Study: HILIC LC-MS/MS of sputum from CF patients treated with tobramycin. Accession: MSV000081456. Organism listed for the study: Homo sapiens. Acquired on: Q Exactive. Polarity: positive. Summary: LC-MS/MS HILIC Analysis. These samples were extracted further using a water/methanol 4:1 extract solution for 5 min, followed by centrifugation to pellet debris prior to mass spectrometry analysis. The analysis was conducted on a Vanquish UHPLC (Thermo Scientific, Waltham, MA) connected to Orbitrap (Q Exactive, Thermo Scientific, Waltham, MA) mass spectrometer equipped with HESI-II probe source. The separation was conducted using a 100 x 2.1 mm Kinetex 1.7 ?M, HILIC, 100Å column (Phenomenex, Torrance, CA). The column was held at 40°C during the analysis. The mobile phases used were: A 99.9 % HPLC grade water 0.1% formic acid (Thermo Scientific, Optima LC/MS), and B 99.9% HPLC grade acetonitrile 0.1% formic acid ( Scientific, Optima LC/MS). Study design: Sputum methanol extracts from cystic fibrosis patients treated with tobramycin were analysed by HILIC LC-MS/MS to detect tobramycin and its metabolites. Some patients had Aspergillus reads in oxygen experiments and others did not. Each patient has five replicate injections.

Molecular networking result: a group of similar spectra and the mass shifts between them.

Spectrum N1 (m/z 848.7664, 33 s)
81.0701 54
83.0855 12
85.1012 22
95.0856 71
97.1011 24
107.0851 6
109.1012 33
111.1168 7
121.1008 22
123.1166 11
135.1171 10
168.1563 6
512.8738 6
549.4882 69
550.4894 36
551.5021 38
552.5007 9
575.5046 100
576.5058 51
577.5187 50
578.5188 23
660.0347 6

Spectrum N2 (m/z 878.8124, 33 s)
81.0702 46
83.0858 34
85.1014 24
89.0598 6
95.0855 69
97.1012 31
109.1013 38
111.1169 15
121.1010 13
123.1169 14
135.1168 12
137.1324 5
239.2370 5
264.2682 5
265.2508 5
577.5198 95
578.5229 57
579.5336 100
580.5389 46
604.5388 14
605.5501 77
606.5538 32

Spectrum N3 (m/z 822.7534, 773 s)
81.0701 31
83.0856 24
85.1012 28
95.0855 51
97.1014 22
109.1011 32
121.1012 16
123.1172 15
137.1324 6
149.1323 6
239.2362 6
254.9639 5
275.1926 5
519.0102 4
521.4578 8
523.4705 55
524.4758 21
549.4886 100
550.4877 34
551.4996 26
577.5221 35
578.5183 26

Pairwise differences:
N1 vs N3: delta m/z 26.0131, +C2H2
N2 vs N3: delta m/z 56.0591, +C4H8

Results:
N1: Main product ions: 575.5046 C37H67O4+, 549.4882 C35H65O4+, 95.0856 C7H11+, 81.0701 C6H9+. C53H102NO6+; most likely C53H98O6 as [M+NH4]+. No structure assigned. Estimated probability 0.92.
N3: Fragments: 549.4886 C35H65O4+, 523.4705 C33H63O4+. triacylglycerol; TG 48:1; C51H96O6; [M+NH4]+.
N2: Peaks explained: 605.5501 C39H73O4+, 579.5336 C37H71O4+, 577.5198 C37H69O4+. Lipid: TG 52:1 (C55H104O6, [M+NH4]+).
